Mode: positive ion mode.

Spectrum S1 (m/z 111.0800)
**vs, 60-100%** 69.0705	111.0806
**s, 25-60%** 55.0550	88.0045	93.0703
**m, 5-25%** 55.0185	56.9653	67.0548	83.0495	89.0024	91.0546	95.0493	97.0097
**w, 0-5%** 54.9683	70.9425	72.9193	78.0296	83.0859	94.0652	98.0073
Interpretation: The ion is C7H11O+. tR 0.3 min.
Annotated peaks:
111.0806 = C7H11O+ (precursor)
95.0493 = C6H7O+ (CH4 lost)
93.0703 = C7H9+ (H2O lost)
83.0859 = C6H11+ (CO lost)
83.0495 = C5H7O+ (C2H4 lost)
69.0705 = C5H9+ (C2H2O lost)
67.0548 = C5H7+ (C2H4O lost)
55.0550 = C4H7+ (C3H4O lost)
55.0185 = C3H3O+ (C4H8 lost)

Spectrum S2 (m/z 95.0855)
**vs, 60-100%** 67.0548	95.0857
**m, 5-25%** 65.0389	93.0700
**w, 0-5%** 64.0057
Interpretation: The ion is C7H11+. tR 0.3 min.
Annotated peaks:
95.0857 = C7H11+ (precursor)
67.0548 = C5H7+ (C2H4 lost)
65.0389 = C5H5+ (C2H6 lost)

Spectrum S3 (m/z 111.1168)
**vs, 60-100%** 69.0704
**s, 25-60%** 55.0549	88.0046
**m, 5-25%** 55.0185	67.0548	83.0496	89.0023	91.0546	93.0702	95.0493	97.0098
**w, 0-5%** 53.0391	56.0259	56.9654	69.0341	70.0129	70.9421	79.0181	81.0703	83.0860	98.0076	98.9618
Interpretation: The ion is C8H15+. tR 0.4 min.
Annotated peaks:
83.0860 = C6H11+ (C2H4 lost)
69.0704 = C5H9+ (C3H6 lost)
67.0548 = C5H7+ (C3H8 lost)
55.0549 = C4H7+ (C4H8 lost)

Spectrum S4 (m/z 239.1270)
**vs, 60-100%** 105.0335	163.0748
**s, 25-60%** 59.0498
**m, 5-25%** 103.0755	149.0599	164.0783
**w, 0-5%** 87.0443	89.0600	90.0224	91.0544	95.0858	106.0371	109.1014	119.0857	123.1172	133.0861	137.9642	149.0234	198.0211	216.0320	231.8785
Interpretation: Ion C13H19O4+, likely [M+H]+ of C13H18O4; structure open. tR 0.4 min.
Annotated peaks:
163.0748 = C10H11O2+ (C3H8O2 lost)
149.0599 = C9H9O2+ (C4H10O2 lost)
119.0857 = C9H11+ (C4H8O4 lost)
105.0335 = C7H5O+ (C6H14O3 lost)
103.0755 = C5H11O2+ (C8H8O2 lost)
89.0600 = C4H9O2+ (C9H10O2 lost)
59.0498 = C3H7O+ (C10H12O3 lost)
Ranked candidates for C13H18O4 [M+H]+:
0.14 2-[2-(2-methoxyethoxy)ethoxy]-1-phenylethanone, COCCOCCOCC(=O)c1ccccc1
0.09 1-(2-hydroxypropoxy)propan-2-yl benzoate, CC(O)COCC(C)OC(=O)c1ccccc1
0.77 something else

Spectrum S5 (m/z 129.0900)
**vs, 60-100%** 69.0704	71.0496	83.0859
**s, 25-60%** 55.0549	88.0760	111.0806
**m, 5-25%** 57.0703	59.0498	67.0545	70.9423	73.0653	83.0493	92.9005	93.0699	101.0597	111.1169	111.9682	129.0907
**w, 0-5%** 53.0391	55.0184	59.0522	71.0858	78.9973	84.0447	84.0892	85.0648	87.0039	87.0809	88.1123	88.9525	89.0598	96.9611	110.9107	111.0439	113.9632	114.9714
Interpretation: Ion C7H13O2+, likely [M+H]+ of C7H12O2; structure open. tR 0.5 min.
Annotated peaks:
129.0907 = C7H13O2+ (precursor)
111.0806 = C7H11O+ (H2O lost)
101.0597 = C5H9O2+ (C2H4 lost)
93.0699 = C7H9+ (2 H2O lost)
87.0809 = C5H11O+ (C2H2O lost)
83.0859 = C6H11+ (CH2O2 lost)
83.0493 = C5H7O+ (C2H6O lost)
73.0653 = C4H9O+ (C3H4O lost)
71.0496 = C4H7O+ (C3H6O lost)
69.0704 = C5H9+ (C2H4O2 lost)
67.0545 = C5H7+ (C2H6O2 lost)
59.0498 = C3H7O+ (C4H6O lost)
57.0703 = C4H9+ (C3H4O2 lost)
55.0549 = C4H7+ (C3H6O2 lost)
55.0184 = C3H3O+ (C4H10O lost)

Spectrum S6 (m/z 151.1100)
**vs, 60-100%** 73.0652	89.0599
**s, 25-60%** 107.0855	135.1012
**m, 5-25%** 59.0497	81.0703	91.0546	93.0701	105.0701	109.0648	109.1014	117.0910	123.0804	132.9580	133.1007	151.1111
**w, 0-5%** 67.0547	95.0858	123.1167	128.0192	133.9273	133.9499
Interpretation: The ion is C10H15O+. tR 0.7 min.
Annotated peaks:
151.1111 = C10H15O+ (precursor)
133.1007 = C10H13+ (H2O lost)
123.1167 = C9H15+ (CO lost)
123.0804 = C8H11O+ (C2H4 lost)
109.1014 = C8H13+ (C2H2O lost)
109.0648 = C7H9O+ (C3H6 lost)
107.0855 = C8H11+ (C2H4O lost)
105.0701 = C8H9+ (C2H6O lost)
95.0858 = C7H11+ (C3H4O lost)
93.0701 = C7H9+ (C3H6O lost)
91.0546 = C7H7+ (C3H8O lost)
81.0703 = C6H9+ (C4H6O lost)
73.0652 = C4H9O+ (C6H6 lost)
59.0497 = C3H7O+ (C7H8 lost)

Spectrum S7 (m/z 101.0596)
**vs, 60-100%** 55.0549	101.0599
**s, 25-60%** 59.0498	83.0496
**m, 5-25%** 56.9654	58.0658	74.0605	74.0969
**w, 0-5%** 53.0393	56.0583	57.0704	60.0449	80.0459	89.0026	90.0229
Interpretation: The ion is C5H9O2+. Possibly formed in the source. tR 0.8 min.
Annotated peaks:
101.0599 = C5H9O2+ (precursor)
83.0496 = C5H7O+ (H2O lost)
59.0498 = C3H7O+ (C2H2O lost)
57.0704 = C4H9+ (CO2 lost)
55.0549 = C4H7+ (CH2O2 lost)
53.0393 = C4H5+ (CH4O2 lost)

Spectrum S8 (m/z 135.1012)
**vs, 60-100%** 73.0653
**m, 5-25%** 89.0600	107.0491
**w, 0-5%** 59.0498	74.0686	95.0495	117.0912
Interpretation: The ion is C6H15O3+. Class: Organooxygen compounds. tR 0.9 min.
Annotated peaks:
89.0600 = C4H9O2+ (C2H6O lost)
73.0653 = C4H9O+ (C2H6O2 lost)

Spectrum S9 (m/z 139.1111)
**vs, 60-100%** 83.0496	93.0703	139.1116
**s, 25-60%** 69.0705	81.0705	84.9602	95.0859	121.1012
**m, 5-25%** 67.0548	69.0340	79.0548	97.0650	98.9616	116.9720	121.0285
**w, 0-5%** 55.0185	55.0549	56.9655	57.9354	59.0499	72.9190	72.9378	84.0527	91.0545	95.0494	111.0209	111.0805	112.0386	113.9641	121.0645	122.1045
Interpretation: The ion is C9H15O+. tR 0.9 min.
Annotated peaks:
139.1116 = C9H15O+ (precursor)
121.1012 = C9H13+ (H2O lost)
111.0805 = C7H11O+ (C2H4 lost)
97.0650 = C6H9O+ (C3H6 lost)
95.0859 = C7H11+ (C2H4O lost)
95.0494 = C6H7O+ (C3H8 lost)
93.0703 = C7H9+ (C2H6O lost)
83.0496 = C5H7O+ (C4H8 lost)
81.0705 = C6H9+ (C3H6O lost)
79.0548 = C6H7+ (C3H8O lost)
69.0705 = C5H9+ (C4H6O lost)
69.0340 = C4H5O+ (C5H10 lost)
67.0548 = C5H7+ (C4H8O lost)
Ranked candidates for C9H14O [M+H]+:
0.08 Trans,cis-2,6-Nonadienal, CCC=CCCC=CC=O
0.05 7-methyloct-6-en-1-yn-3-ol, C#CC(O)CCC=C(C)C
0.05 CC(C)C1C=CC(=O)CC1
0.82 something else

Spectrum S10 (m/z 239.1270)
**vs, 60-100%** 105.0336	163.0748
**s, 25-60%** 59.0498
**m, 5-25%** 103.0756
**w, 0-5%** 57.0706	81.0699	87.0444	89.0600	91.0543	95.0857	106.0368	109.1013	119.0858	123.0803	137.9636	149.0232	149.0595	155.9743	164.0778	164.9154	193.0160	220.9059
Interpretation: Ion C13H19O4+, likely [M+H]+ of C13H18O4; structure open. tR 1.0 min.
Annotated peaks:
163.0748 = C10H11O2+ (C3H8O2 lost)
119.0858 = C9H11+ (C4H8O4 lost)
105.0336 = C7H5O+ (C6H14O3 lost)
103.0756 = C5H11O2+ (C8H8O2 lost)
59.0498 = C3H7O+ (C10H12O3 lost)
Ranked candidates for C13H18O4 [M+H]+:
0.14 2-[2-(2-methoxyethoxy)ethoxy]-1-phenylethanone, COCCOCCOCC(=O)c1ccccc1
0.09 1-(2-hydroxypropoxy)propan-2-yl benzoate, CC(O)COCC(C)OC(=O)c1ccccc1
0.77 something else

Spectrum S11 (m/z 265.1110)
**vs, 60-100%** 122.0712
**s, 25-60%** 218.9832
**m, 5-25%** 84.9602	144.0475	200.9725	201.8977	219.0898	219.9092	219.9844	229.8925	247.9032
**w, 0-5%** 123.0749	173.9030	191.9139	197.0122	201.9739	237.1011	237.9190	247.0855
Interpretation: The ion is C12H17N4OS+. Class: Diazines. tR 1.0 min.
Annotated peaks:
144.0475 = C6H10NOS+ (C6H7N3 lost)
122.0712 = C6H8N3+ (C6H9NOS lost)

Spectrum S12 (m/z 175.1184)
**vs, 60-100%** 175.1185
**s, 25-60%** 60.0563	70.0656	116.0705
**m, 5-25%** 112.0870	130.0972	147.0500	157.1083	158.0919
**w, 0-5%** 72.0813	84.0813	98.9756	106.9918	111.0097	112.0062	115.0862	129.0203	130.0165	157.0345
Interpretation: Arginine, C6H14N4O2, [M+H]+, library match (level 2). SMILES N=C(N)NCCCC(N)C(=O)O. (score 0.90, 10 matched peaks). tR 1.1 min.
Annotated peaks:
175.1185 = C6H15N4O2+ (precursor)
158.0919 = C6H12N3O2+ (NH3 lost)
157.1083 = C6H13N4O+ (H2O lost)
130.0972 = C5H12N3O+ (CH3NO lost)
116.0705 = C5H10NO2+ from *CCCC(N)C(=O)O
115.0862 = C5H11N2O+ (CH4N2O lost)
112.0870 = C5H10N3+ (CH5NO2 lost)
72.0813 = C4H10N+ (C2H5N3O2 lost)
70.0656 = C4H8N+ (C2H7N3O2 lost)

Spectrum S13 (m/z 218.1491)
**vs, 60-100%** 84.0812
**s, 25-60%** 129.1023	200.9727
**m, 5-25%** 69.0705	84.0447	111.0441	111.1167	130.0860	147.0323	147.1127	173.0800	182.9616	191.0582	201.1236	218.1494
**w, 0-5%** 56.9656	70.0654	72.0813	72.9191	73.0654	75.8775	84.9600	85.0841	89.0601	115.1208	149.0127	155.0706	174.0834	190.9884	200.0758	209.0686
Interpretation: The ion is C9H20N3O3+. tR 1.2 min.
Annotated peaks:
218.1494 = C9H20N3O3+ (precursor)
201.1236 = C9H17N2O3+ (NH3 lost)
147.1127 = C6H15N2O2+ (C3H5NO lost)
130.0860 = C6H12NO2+ (C3H8N2O lost)
129.1023 = C6H13N2O+ (C3H7NO2 lost)
111.1167 = C8H15+ (CH5N3O3 lost)
111.0441 = C6H7O2+ (C3H13N3O lost)
89.0601 = C4H9O2+ (C5H11N3O lost)
84.0812 = C5H10N+ (C4H10N2O3 lost)
84.0447 = C4H6NO+ (C5H14N2O2 lost)
69.0705 = C5H9+ (C4H11N3O3 lost)

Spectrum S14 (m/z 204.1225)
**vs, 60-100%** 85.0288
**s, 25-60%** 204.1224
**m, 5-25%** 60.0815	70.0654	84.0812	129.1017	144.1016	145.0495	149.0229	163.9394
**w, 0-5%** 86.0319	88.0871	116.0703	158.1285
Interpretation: Tentative: Acetylcarnitine (C9H18NO4, [M]+), CC(=O)OC(CC(=O)O)C[N+](C)(C)C, or a close isomer. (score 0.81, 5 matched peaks). tR 1.2 min.
Annotated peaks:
204.1224 = C9H18NO4+ (precursor)
145.0495 = C6H9O4+ (C3H9N lost)
144.1016 = C7H14NO2+ (C2H4O2 lost)
85.0288 = C4H5O2+ (C5H13NO2 lost)
60.0815 = C3H10N+ (C6H8O4 lost)

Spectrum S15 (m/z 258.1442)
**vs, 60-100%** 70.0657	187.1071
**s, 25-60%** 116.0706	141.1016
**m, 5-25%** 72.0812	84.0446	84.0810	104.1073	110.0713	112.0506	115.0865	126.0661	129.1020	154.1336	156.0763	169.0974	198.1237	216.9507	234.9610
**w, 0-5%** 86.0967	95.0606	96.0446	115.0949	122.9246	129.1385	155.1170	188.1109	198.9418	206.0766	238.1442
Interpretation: Ion C11H20N3O4+, likely [M+H]+ of C11H19N3O4; structure open. tR 1.3 min.
Annotated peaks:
198.1237 = C9H16N3O2+ (C2H4O2 lost)
187.1071 = C8H15N2O3+ (C3H5NO lost)
169.0974 = C8H13N2O2+ (C3H7NO2 lost)
156.0763 = C6H10N3O2+ (C5H10O2 lost)
154.1336 = C8H16N3+ (C3H4O4 lost)
141.1016 = C7H13N2O+ (C4H7NO3 lost)
129.1020 = C6H13N2O+ (C5H7NO3 lost)
126.0661 = C5H8N3O+ (C6H12O3 lost)
116.0706 = C5H10NO2+ (C6H10N2O2 lost)
115.0865 = C5H11N2O+ (C6H9NO3 lost)
112.0506 = C4H6N3O+ (C7H14O3 lost)
110.0713 = C5H8N3+ (C6H12O4 lost)
104.1073 = C5H14NO+ (C6H6N2O3 lost)
96.0446 = C5H6NO+ (C6H14N2O3 lost)
86.0967 = C5H12N+ (C6H8N2O4 lost)
84.0810 = C5H10N+ (C6H10N2O4 lost)
84.0446 = C4H6NO+ (C7H14N2O3 lost)
72.0812 = C4H10N+ (C7H10N2O4 lost)
70.0657 = C4H8N+ (C7H12N2O4 lost)
Ranked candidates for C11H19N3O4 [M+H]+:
0.05 Ala-Pro-Ala, CC(N)C(=O)N1CCCC1C(=O)NC(C)C(=O)O
0.05 Ala-Ala-Pro, CC(N)C(=O)NC(C)C(=O)N1CCCC1C(=O)O
0.90 something else

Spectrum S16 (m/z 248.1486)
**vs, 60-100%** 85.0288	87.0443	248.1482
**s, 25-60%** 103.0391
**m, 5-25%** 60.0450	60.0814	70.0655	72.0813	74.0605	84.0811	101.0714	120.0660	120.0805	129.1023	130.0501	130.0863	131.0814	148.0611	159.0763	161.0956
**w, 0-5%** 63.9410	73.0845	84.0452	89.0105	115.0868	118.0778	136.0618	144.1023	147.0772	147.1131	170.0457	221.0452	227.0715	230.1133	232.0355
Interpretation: CAR 4:0;O, C11H21NO5, [M+H]+; acylcarnitine by its class-specific fragments. Only the carbons, unsaturation and extra oxygens of the chain are known. tR 1.3 min.
Annotated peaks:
248.1482 = C11H22NO5+ (precursor)
148.0611 = C5H10NO4+ (C6H12O lost)
144.1023 = C7H14NO2+ (C4H8O3 lost)
130.0863 = C6H12NO2+ (C5H10O3 lost)
130.0501 = C5H8NO3+ (C6H14O2 lost)
120.0805 = C8H10N+ (C3H12O5 lost)
120.0660 = C4H10NO3+ (C7H12O2 lost)
103.0391 = C4H7O3+ (C7H15NO2 lost)
87.0443 = C4H7O2+ (C7H15NO3 lost)
85.0288 = C4H5O2+ (C7H17NO3 lost)
84.0811 = C5H10N+ (C6H12O5 lost)
74.0605 = C3H8NO+ (C8H14O4 lost)
72.0813 = C4H10N+ (C7H12O5 lost)
70.0655 = C4H8N+ (C7H14O5 lost)
60.0814 = C3H10N+ (C8H12O5 lost)
60.0450 = C2H6NO+ (C9H16O4 lost)

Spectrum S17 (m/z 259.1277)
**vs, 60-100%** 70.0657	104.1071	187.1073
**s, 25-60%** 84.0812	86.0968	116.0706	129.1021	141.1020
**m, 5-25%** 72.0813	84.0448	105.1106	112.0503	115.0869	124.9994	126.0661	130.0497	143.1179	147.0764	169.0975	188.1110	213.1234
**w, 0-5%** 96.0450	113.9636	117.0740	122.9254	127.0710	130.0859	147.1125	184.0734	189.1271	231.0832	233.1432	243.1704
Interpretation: Ion C11H19N2O5+, likely [M+H]+ of C11H18N2O5; structure open. Class: Carboxylic acids and derivatives. tR 1.3 min.
Annotated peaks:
213.1234 = C10H17N2O3+ (CH2O2 lost)
187.1073 = C8H15N2O3+ (C3H4O2 lost)
169.0975 = C8H13N2O2+ (C3H6O3 lost)
147.1125 = C6H15N2O2+ (C5H4O3 lost)
147.0764 = C5H11N2O3+ (C6H8O2 lost)
143.1179 = C7H15N2O+ (C4H4O4 lost)
141.1020 = C7H13N2O+ (C4H6O4 lost)
130.0497 = C5H8NO3+ (C6H11NO2 lost)
129.1021 = C6H13N2O+ (C5H6O4 lost)
116.0706 = C5H10NO2+ (C6H9NO3 lost)
115.0869 = C5H11N2O+ (C6H8O4 lost)
104.1071 = C5H14NO+ (C6H5NO4 lost)
86.0968 = C5H12N+ (C6H7NO5 lost)
84.0812 = C5H10N+ (C6H9NO5 lost)
84.0448 = C4H6NO+ (C7H13NO4 lost)
72.0813 = C4H10N+ (C7H9NO5 lost)
70.0657 = C4H8N+ (C7H11NO5 lost)

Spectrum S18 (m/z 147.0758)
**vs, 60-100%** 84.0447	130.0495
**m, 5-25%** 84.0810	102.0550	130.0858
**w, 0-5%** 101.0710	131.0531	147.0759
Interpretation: [M+H]+, C5H10N2O3, N=C(O)CCC(N)C(=O)O, Glutamine [level 2]. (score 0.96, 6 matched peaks). tR 1.3 min.
Annotated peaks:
147.0759 = C5H11N2O3+ (precursor)
130.0495 = C5H8NO3+ (NH3 lost)
102.0550 = C4H8NO2+ (CH3NO lost)
101.0710 = C4H9N2O+ (CH2O2 lost)
84.0447 = C4H6NO+ (CH5NO2 lost)

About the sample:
Organisms in the study include: Bacteria, Fungi
Instrument: Q Exactive Plus
Material: building material coupon swab
Setting: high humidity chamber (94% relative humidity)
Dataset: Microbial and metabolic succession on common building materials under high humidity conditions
Tags: metabolomics, built environment
Accession: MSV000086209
